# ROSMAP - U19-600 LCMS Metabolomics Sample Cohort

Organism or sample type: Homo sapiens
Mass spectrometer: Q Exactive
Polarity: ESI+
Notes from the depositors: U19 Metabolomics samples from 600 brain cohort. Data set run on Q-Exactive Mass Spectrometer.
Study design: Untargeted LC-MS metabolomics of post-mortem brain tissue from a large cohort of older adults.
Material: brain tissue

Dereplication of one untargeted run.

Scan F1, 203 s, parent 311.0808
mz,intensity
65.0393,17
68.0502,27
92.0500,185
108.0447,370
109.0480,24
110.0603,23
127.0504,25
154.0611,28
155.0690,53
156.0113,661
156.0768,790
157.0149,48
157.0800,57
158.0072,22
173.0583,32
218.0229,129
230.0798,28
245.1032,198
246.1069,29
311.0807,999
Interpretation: [M+H]+, C12H14N4O4S, COc1cc(NS(=O)(=O)c2ccc(N)cc2)nc(OC)n1, Sulfadimethoxine [level 2] Alternative with the same formula: Sulfadoxine (COc1ncnc(NS(=O)(=O)c2ccc(N)cc2)c1OC).
Peak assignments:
65.0393 C5H5+
92.0500 C6H6N+
108.0447 C6H6NO+
110.0603 C6H8NO+
127.0504 C5H7N2O2+
154.0611 C6H8N3O2+
156.0113 C6H6NO2S+
156.0768 C6H10N3O2+
218.0229 C6H8N3O4S+ loss of C6H7N
245.1032 C12H13N4O2+ loss of H2O2S
311.0807 C12H15N4O4S+ precursor

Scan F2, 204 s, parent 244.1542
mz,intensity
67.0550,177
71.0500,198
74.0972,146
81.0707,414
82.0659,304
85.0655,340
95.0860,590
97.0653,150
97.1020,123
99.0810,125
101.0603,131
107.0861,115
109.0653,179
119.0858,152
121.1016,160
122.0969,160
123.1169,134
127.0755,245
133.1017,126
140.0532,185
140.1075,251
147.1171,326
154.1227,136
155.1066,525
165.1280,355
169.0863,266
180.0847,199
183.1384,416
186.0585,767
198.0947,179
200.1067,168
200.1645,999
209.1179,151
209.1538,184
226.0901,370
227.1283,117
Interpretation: Composition C12H22NO4+; not identified further. Confidence 0.98.
Peak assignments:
67.0550 C5H7+
71.0500 C4H7O+
81.0707 C6H9+
85.0655 C5H9O+
95.0860 C7H11+
97.0653 C6H9O+
97.1020 C7H13+
99.0810 C6H11O+
101.0603 C5H9O2+
107.0861 C8H11+
109.0653 C7H9O+
119.0858 C9H11+
121.1016 C9H13+
123.1169 C9H15+
127.0755 C7H11O2+
133.1017 C10H13+
147.1171 C11H15+ loss of CH7NO4
154.1227 C9H16NO+ loss of C3H6O3
155.1066 C9H15O2+ loss of C3H7NO2
165.1280 C11H17O+ loss of CH5NO3
169.0863 C9H13O3+ loss of C3H9NO
183.1384 C11H19O2+ loss of CH3NO2
200.1645 C11H22NO2+ loss of CO2
209.1179 C12H17O3+ loss of H2O + NH3
227.1283 C12H19O4+ loss of NH3

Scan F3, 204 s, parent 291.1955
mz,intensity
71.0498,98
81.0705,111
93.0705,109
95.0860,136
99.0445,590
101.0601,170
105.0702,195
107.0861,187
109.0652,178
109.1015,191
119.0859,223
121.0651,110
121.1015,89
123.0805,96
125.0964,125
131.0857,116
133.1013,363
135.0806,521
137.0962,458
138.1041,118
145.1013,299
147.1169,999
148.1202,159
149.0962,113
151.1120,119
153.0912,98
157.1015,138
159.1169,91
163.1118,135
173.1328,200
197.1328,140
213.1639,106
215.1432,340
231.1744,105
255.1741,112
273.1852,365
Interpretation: Composition C18H27O3+; not identified further. Confidence 1.00.
Peak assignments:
71.0498 C4H7O+
81.0705 C6H9+
93.0705 C7H9+
95.0860 C7H11+
99.0445 C5H7O2+
101.0601 C5H9O2+
105.0702 C8H9+
107.0861 C8H11+
109.0652 C7H9O+
109.1015 C8H13+
119.0859 C9H11+
121.0651 C8H9O+
121.1015 C9H13+
123.0805 C8H11O+
125.0964 C8H13O+
131.0857 C10H11+
133.1013 C10H13+
135.0806 C9H11O+
137.0962 C9H13O+
145.1013 C11H13+
147.1169 C11H15+
149.0962 C10H13O+
151.1120 C10H15O+
153.0912 C9H13O2+
157.1015 C12H13+
159.1169 C12H15+
163.1118 C11H15O+
173.1328 C13H17+
197.1328 C15H17+ loss of C3H10O3
213.1639 C16H21+ loss of C2H6O3
215.1432 C15H19O+ loss of C3H8O2
231.1744 C16H23O+ loss of C2H4O2
255.1741 C18H23O+ loss of 2 H2O
273.1852 C18H25O2+ loss of H2O

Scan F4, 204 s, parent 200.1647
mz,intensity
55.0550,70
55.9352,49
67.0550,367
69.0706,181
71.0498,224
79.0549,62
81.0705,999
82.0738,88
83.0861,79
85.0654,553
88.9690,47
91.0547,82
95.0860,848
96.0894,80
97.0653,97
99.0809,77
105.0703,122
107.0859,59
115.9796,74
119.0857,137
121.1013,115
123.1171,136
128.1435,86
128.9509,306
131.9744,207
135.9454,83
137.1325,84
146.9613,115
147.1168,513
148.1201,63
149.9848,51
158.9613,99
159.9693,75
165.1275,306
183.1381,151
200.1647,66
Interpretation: Composition C11H22NO2+; not identified further. Confidence 0.96.
Peak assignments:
55.0550 C4H7+
67.0550 C5H7+
69.0706 C5H9+
71.0498 C4H7O+
79.0549 C6H7+
81.0705 C6H9+
83.0861 C6H11+
85.0654 C5H9O+
91.0547 C7H7+
95.0860 C7H11+
97.0653 C6H9O+
99.0809 C6H11O+
105.0703 C8H9+ loss of C3H13NO2
107.0859 C8H11+ loss of C3H11NO2
119.0857 C9H11+ loss of C2H11NO2
121.1013 C9H13+ loss of C2H9NO2
123.1171 C9H15+ loss of C2H7NO2
137.1325 C10H17+ loss of CH5NO2
147.1168 C11H15+ loss of 2 H2O + NH3
165.1275 C11H17O+ loss of H2O + NH3
183.1381 C11H19O2+ loss of NH3
200.1647 C11H22NO2+ precursor

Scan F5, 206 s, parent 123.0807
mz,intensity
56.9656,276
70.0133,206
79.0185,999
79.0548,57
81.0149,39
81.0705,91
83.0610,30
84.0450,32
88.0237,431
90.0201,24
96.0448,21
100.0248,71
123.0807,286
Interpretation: Ion C8H11O+, likely [M+H]+ of C8H10O; structure open. Confidence 0.99.
Peak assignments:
79.0185 C5H3O+ loss of C3H8
79.0548 C6H7+ loss of C2H4O
81.0705 C6H9+ loss of C2H2O
123.0807 C8H11O+ precursor
